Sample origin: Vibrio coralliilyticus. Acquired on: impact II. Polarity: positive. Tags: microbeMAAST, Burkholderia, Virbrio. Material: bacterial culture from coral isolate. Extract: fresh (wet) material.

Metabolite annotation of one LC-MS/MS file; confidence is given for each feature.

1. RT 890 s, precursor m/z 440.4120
very strong: 440.4095 [precursor]
strong: 102.0914 [C5H12NO+] / 283.2634 [C18H35O2+ (C9H19NO lost)]
medium: 84.0803 [C5H10N+] / 85.0645 [C5H9O+] / 284.2667 / 340.3214 [C21H42NO2+ (C6H12O lost)] / 341.3243
weak: 123.1168 [C9H15+]
Call: C27H54NO3+; most likely C27H53NO3 as [M+H]+. No structure assigned. Class: Fatty Acyls.
Candidates for C27H53NO3 [M+H]+, with the chance of each: CCCCCCCCCCCCCCCC(=O)OCCN1C(C)(C)CC(O)CC1(C)C (in silico) 0.21; something else 0.79

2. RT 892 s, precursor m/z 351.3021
very strong: 351.3001 [precursor]
strong: 84.0807 [C5H10N+] / 129.1021 [C6H13N2O+]
medium: 69.0697 [C5H9+] / 83.0854 [C6H11+] / 97.1010 [C7H13+] / 112.0753 [C6H10NO+] / 223.2055 [C15H27O+ (C6H12N2O lost)] / 333.2897 [C21H37N2O+ (H2O lost)]
weak: 79.0540 [C6H7+] / 81.0695 [C6H9+] / 85.0841 / 93.0697 [C7H9+] / 95.0853 [C7H11+] / 97.0648 [C6H9O+] / 107.0853 [C8H11+] / 121.1011 [C9H13+] / 130.1055 / 222.2214 [C15H28N+ (C6H11NO2 lost)] / 309.2905 [C19H37N2O+ (C2H2O lost)] / 334.2931
Call: Composition C21H39N2O2+; not identified further.

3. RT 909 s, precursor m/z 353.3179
very strong: 84.0808 [C5H10N+] / 129.1024 [C6H13N2O+]
medium: 130.1058 / 351.3000 / 353.3154 [precursor]
weak: 118.0862 [C5H12NO2+]
Call: Composition C21H41N2O2+; not identified further. Class: Carboxylic acids and derivatives.
Candidates, with the chance of each: CCCCCCCCCCCCCCC(=O)NC1CCCCNC1=O as [M+H]+ (in silico) 0.12; 6-amino-2-(pentadecanoylamino)hexanoic acid, CCCCCCCCCCCCCCC(=O)NC(CCCCN)C(=O)O as [M+H-H2O]+ (in silico) 0.05; something else 0.83

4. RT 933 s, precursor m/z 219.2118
very strong: 219.2113 [precursor]
strong: 93.0699 [C7H9+ (C9H18 lost)] / 107.0854 [C8H11+ (C8H16 lost)] / 121.1011 [C9H13+ (C7H14 lost)] / 135.1171 [C10H15+ (C6H12 lost)]
medium: 67.0546 [C5H7+ (C11H20 lost)] / 79.0544 [C6H7+ (C10H20 lost)] / 81.0697 [C6H9+ (C10H18 lost)] / 91.0544 [C7H7+ (C9H20 lost)] / 95.0856 [C7H11+ (C9H16 lost)] / 109.1015 [C8H13+ (C8H14 lost)] / 123.1169 [C9H15+ (C7H12 lost)] / 137.1327 [C10H17+ (C6H10 lost)] / 149.1330 [C11H17+ (C5H10 lost)] / 163.1481 [C12H19+ (C4H8 lost)]
Call: Composition C16H27+; not identified further.

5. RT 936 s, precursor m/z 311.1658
very strong: 135.0442 [C8H7O2+ methylenedioxybenzyl or methoxybenzoyl] / 161.0963 [C11H13O+ from *C(=O)c1ccc(C(C)(C)C)cc1] / 311.1642 [precursor]
medium: 136.0471 / 162.0995 / 177.0543 [C10H9O3+ from *C(=O)CC(=O)c1ccc(OC)cc1] / 296.2943 / 297.2797
weak: 146.0719
Call: Neutral formula C20H22O3 ([M+H]+); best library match Avobenzone, SMILES COc1ccc(C(=O)CC(=O)c2ccc(C(C)(C)C)cc2)cc1.

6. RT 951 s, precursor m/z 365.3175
very strong: 365.3163 [precursor]
strong: 84.0808 [C5H10N+] / 129.1022 [C6H13N2O+]
medium: 83.0854 [C6H11+] / 97.1012 [C7H13+] / 112.0757 [C6H10NO+] / 237.2213 [C16H29O+ (C6H12N2O lost)] / 347.3054 [C22H39N2O+ (H2O lost)]
weak: 69.0698 [C5H9+] / 79.0542 [C6H7+] / 81.0698 [C6H9+] / 85.0841 / 93.0699 [C7H9+] / 95.0855 [C7H11+] / 97.0648 [C6H9O+] / 107.0855 [C8H11+] / 121.1012 [C9H13+] / 130.1054 / 135.1168 [C10H15+] / 236.2376 [C16H30N+ (C6H11NO2 lost)] / 323.3058 [C20H39N2O+ (C2H2O lost)] / 348.3086
Call: Composition C22H41N2O2+; not identified further. Class: Carboxylic acids and derivatives.

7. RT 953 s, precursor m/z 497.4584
very strong: 237.2215 [C16H29O+]
strong: 243.2327 [C15H31O2+] / 255.2316 [C16H31O2+]
medium: 81.0702 [C6H9+] / 83.0856 [C6H11+] / 85.1012 [C6H13+] / 95.0856 [C7H11+] / 97.1010 [C7H13+] / 107.0859 [C8H11+] / 109.1011 [C8H13+] / 111.0808 [C7H11O+] / 111.1166 [C8H15+] / 121.1006 [C9H13+] / 123.1165 [C9H15+] / 125.0958 [C8H13O+] / 135.1165 [C10H15+] / 137.1322 [C10H17+] / 139.1115 [C9H15O+] / 149.1320 [C11H17+] / 153.1283 [C10H17O+] / 219.2101 [C16H27+] / 220.2164 / 225.2205 [C15H29O+] / 238.2254 / 244.2350 / 256.2365 / 261.2428 [C15H33O3+] / 461.4372 [C31H57O2+ (2 H2O lost)]
Call: Composition C31H61O4+; not identified further. Class: Fatty Acyls.

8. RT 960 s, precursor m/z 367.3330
very strong: 129.1022 [C6H13N2O+]
strong: 84.0808 [C5H10N+]
medium: 130.1054 / 365.3167 / 367.3317 [precursor]
Call: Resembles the [M+H]+ spectrum of Lys-C16:0 (CCCCCCCCCCCCCCCC(=O)NC(CCCCN)C(=O)O, m/z 385.3425); the precursor differs by -H2O. Ion formula C22H43N2O2+. Treat the relationship as a lead only.

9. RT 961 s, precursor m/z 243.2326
very strong: 243.2321 [precursor]
strong: 89.0598 / 103.0754 [C5H11O2+ (C10H20 lost)]
medium: 69.0699 [C5H9+ (C10H22O2 lost)] / 71.0855 [C5H11+ (C10H20O2 lost)] / 81.0699 [C6H9+ (C9H22O2 lost)] / 83.0855 [C6H11+ (C9H20O2 lost)] / 85.1013 [C6H13+ (C9H18O2 lost)] / 95.0854 [C7H11+ (C8H20O2 lost)] / 97.0654 [C6H9O+ (C9H22O lost)] / 97.1017 [C7H13+ (C8H18O2 lost)] / 117.0912 [C6H13O2+ (C9H18 lost)] / 131.1073 [C7H15O2+ (C8H16 lost)]
weak: 75.0441 [C3H7O2+ (C12H24 lost)] / 79.0545 [C6H7+ (C9H24O2 lost)] / 83.0493 [C5H7O+ (C10H24O lost)] / 93.0703 [C7H9+ (C8H22O2 lost)] / 101.0600 [C5H9O2+ (C10H22 lost)] / 107.0855 [C8H11+ (C7H20O2 lost)] / 109.1013 [C8H13+ (C7H18O2 lost)] / 111.0804 [C7H11O+ (C8H20O lost)] / 121.1016 [C9H13+ (C6H18O2 lost)] / 125.0953 [C8H13O+ (C7H18O lost)] / 135.1162 / 139.1112 / 145.1226 [C8H17O2+ (C7H14 lost)] / 159.1382 [C9H19O2+ (C6H12 lost)] / 173.1546
Call: Composition C15H31O2+; not identified further.

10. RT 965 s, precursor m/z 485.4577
very strong: 225.2215 [C15H29O+] / 243.2320 [C15H31O2+]
medium: 71.0856 [C5H11+] / 81.0700 [C6H9+] / 85.1010 [C6H13+] / 89.0598 / 95.0857 [C7H11+] / 103.0753 [C5H11O2+] / 109.1011 [C8H13+] / 123.1161 [C9H15+] / 226.2246 / 244.2351 / 261.2431 [C15H33O3+]
weak: 83.0856 [C6H11+]
Call: Composition C30H61O4+; not identified further.

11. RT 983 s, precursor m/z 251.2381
very strong: 251.2369 [precursor]
strong: 95.0856 [C7H11+ (C10H20O lost)] / 233.2267 [C17H29+ (H2O lost)]
medium: 69.0704 [C5H9+ (C12H22O lost)] / 79.0545 [C6H7+ (C11H24O lost)] / 81.0697 [C6H9+ (C11H22O lost)] / 83.0855 [C6H11+ (C11H20O lost)] / 93.0698 [C7H9+ (C10H22O lost)] / 97.0652 [C6H9O+ (C11H22 lost)] / 97.1015 [C7H13+ (C10H18O lost)] / 107.0857 [C8H11+ (C9H20O lost)] / 109.1011 [C8H13+ (C9H18O lost)] / 111.1163 [C8H15+ (C9H16O lost)] / 121.1011 [C9H13+ (C8H18O lost)] / 123.1172 [C9H15+ (C8H16O lost)] / 135.1174 [C10H15+ (C7H16O lost)] / 149.1329 [C11H17+ (C6H14O lost)]
weak: 67.0543 [C5H7+ (C12H24O lost)] / 111.0796 [C7H11O+ (C10H20 lost)] / 125.0970 [C8H13O+ (C9H18 lost)] / 137.1325 [C10H17+ (C7H14O lost)] / 151.1477 [C11H19+ (C6H12O lost)] / 163.1504 / 177.1628 [C13H21+ (C4H10O lost)] / 234.2313
Call: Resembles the [M+H-H2O]+ spectrum of FA 18:1 (m/z 265.2526); the precursor differs by -CH2. That gives C17H31O+.

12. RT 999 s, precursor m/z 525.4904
very strong: 251.2369 [C17H31O+]
strong: 257.2475 [C16H33O2+] / 269.2476 [C17H33O2+]
medium: 81.0697 [C6H9+] / 83.0856 [C6H11+] / 85.1013 [C6H13+] / 95.0858 [C7H11+] / 97.1010 [C7H13+] / 107.0861 [C8H11+] / 109.1009 [C8H13+] / 111.1160 [C8H15+] / 121.1014 [C9H13+] / 123.1160 [C9H15+] / 135.1167 [C10H15+] / 137.1314 / 149.1324 [C11H17+] / 153.1270 [C10H17O+] / 163.1481 [C12H19+] / 199.1689 [C12H23O2+] / 233.2270 [C17H29+] / 239.2370 [C16H31O+] / 252.2406 / 258.2505 / 270.2523 / 275.2589 [C16H35O3+] / 489.4676 [C33H61O2+ (2 H2O lost)]
weak: 151.1479 [C11H19+] / 171.1386 [C10H19O2+]
Call: Composition C33H65O4+; not identified further.

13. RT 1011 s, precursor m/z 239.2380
very strong: 95.0855 [C7H11+ (C9H20O lost)]
strong: 71.0857 [C5H11+ (C11H20O lost)] / 81.0699 [C6H9+ (C10H22O lost)] / 85.1012 [C6H13+ (C10H18O lost)] / 109.1011 [C8H13+ (C8H18O lost)]
medium: 67.0540 [C5H7+ (C11H24O lost)] / 69.0697 [C5H9+ (C11H22O lost)] / 79.0541 [C6H7+ (C10H24O lost)] / 83.0856 [C6H11+ (C10H20O lost)] / 93.0699 [C7H9+ (C9H22O lost)] / 96.0889 / 97.1012 [C7H13+ (C9H18O lost)] / 111.1163 [C8H15+ (C8H16O lost)] / 123.1167 [C9H15+ (C7H16O lost)] / 137.1335 / 239.2377 [precursor]
Call: Composition C16H31O+; not identified further. Possibly formed in the source.

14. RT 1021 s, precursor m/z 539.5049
very strong: 265.2527 [C18H33O+]
strong: 239.2372 [C16H31O+] / 257.2481 [C16H33O2+] / 283.2628 [C18H35O2+]
medium: 69.0700 [C5H9+] / 71.0852 / 81.0699 / 83.0859 [C6H11+] / 85.1014 / 95.0862 [C7H11+] / 97.1020 [C7H13+] / 107.0853 [C8H11+] / 109.1011 [C8H13+] / 111.1170 [C8H15+] / 121.1010 [C9H13+] / 123.1178 / 125.0968 [C8H13O+] / 135.1171 [C10H15+] / 139.1115 [C9H15O+] / 149.1334 [C11H17+] / 153.1277 [C10H17O+] / 163.1477 [C12H19+] / 213.1850 / 247.2427 [C18H31+] / 258.2498 / 266.2561 / 284.2663 / 503.4835
Call: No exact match. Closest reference: DG 34:1 ([M+H]+ 595.5296), shifted by -56.0262 (-C3H4O). Formula C34H66O4, [M+H]+. Treat the relationship as a lead only.

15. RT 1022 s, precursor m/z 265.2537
very strong: 265.2532 [precursor]
strong: 247.2430 [C18H31+ (H2O lost)]
medium: 81.0698 [C6H9+ (C12H24O lost)] / 83.0854 [C6H11+ (C12H22O lost)] / 93.0700 [C7H9+ (C11H24O lost)] / 95.0854 [C7H11+ (C11H22O lost)] / 97.0644 [C6H9O+ (C12H24 lost)] / 97.1009 [C7H13+ (C11H20O lost)] / 107.0858 [C8H11+ (C10H22O lost)] / 109.1008 [C8H13+ (C10H20O lost)] / 111.1170 [C8H15+ (C10H18O lost)] / 121.1010 [C9H13+ (C9H20O lost)] / 123.1162 [C9H15+ (C9H18O lost)] / 135.1167 [C10H15+ (C8H18O lost)] / 149.1332 [C11H17+ (C7H16O lost)] / 163.1477 [C12H19+ (C6H14O lost)]
weak: 67.0541 [C5H7+ (C13H26O lost)] / 69.0694 [C5H9+ (C13H24O lost)] / 79.0539 [C6H7+ (C12H26O lost)] / 151.1477 [C11H19+ (C7H14O lost)] / 177.1638 [C13H21+ (C5H12O lost)] / 248.2451
Call: Composition C18H33O+; not identified further. Co-elutes with 14, which gives this ion as a fragment: possibly formed in the source.

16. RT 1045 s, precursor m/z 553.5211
very strong: 265.2523 [C18H33O+]
strong: 271.2633 [C17H35O2+] / 283.2634 [C18H35O2+]
medium: 71.0849 [C5H11+] / 81.0694 [C6H9+] / 83.0853 [C6H11+] / 85.1009 [C6H13+] / 95.0857 [C7H11+] / 97.0643 [C6H9O+] / 97.1010 [C7H13+] / 107.0857 [C8H11+] / 109.1008 [C8H13+] / 111.1168 [C8H15+] / 121.1008 [C9H13+] / 123.1169 [C9H15+] / 125.0953 [C8H13O+] / 135.1168 [C10H15+] / 137.1318 [C10H17+] / 139.1108 [C9H15O+] / 149.1329 [C11H17+] / 163.1488 [C12H19+] / 235.2418 [C17H31+] / 247.2424 [C18H31+] / 266.2553 / 272.2668 / 284.2668 / 289.2734 [C17H37O3+] / 517.4951 [C35H65O2+ (2 H2O lost)]
Call: Composition C35H69O4+; not identified further.

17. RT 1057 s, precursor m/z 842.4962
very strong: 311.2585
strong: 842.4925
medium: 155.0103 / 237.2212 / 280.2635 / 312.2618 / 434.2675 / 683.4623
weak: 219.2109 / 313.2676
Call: Unknown.

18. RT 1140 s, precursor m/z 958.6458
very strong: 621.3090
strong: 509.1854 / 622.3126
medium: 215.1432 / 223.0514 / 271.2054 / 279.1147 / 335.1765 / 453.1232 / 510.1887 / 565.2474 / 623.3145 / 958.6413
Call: No confident match or formula.

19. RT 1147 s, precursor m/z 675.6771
very strong: 338.3412 [C22H44NO+]
medium: 81.0691 [C6H9+] / 83.0854 [C6H11+] / 95.0854 [C7H11+] / 97.1009 [C7H13+] / 109.1011 [C8H13+] / 111.1165 [C8H15+] / 115.0865 [C5H11N2O+] / 303.3043 [C22H39+] / 321.3161 [C22H41O+] / 339.3444 / 537.4864 / 538.4904
weak: 114.0912 [C6H12NO+]
Call: Composition C44H87N2O2+; not identified further.

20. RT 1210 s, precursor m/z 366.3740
very strong: 366.3734 [precursor]
medium: 69.0693 [C5H9+] / 71.0855 [C5H11+] / 81.0697 [C6H9+] / 83.0857 [C6H11+] / 85.1020 [C6H13+] / 95.0856 [C7H11+] / 97.0641 [C6H9O+] / 97.1012 [C7H13+] / 107.0855 [C8H11+] / 109.1002 [C8H13+] / 111.1166 [C8H15+] / 121.1012 [C9H13+] / 135.1163 [C10H15+] / 349.3456 [C24H45O+ (NH3 lost)]
weak: 125.0954 [C8H13O+]
Call: Composition C24H48NO+; not identified further.

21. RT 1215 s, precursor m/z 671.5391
very strong: 115.0866 [C5H11N2O+] / 671.5359 [precursor]
strong: 70.0649 [C4H8N+]
medium: 116.0706 [C5H10NO2+] / 133.0972 [C5H13N2O2+] / 197.0811 [C10H13O4+]
weak: 81.0699 [C6H9+]
Call: Composition C41H71N2O5+; not identified further.

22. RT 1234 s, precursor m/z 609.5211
very strong: 115.0862 [C5H11N2O+]
strong: 70.0646 [C4H8N+] / 609.5188 [precursor]
medium: 116.0701 [C5H10NO2+] / 133.0968 [C5H13N2O2+]
weak: 116.0890 / 338.2697 [C20H36NO3+]
Call: C36H69N2O5+; most likely C36H68N2O5 as [M+H]+. No structure assigned. Class: Carboxylic acids and derivatives.
Candidates for C36H68N2O5 [M+H]+, with the chance of each: CCCCCCC=CCCCCCCCC(=O)OC(CCCCCCC)CCCCCCC(=O)NC(CCCN)C(=O)O 0.15; CCCCCC=CCCCCCCCC(=O)OC(CCCCCCCC)CCCCCCC(=O)NC(CCCN)C(=O)O 0.04; CCCCCCC=CCCCCCCCC(=O)OC(CCCCCCCCCCCC)CC(=O)NC(CCCN)C(=O)O (in silico) 0.04; CCCCCCC=CCCCCCCCC(=O)OC(CCCCCCCC)CCCCCC(=O)NC(CCCN)C(=O)O (in silico) 0.03; something else 0.74
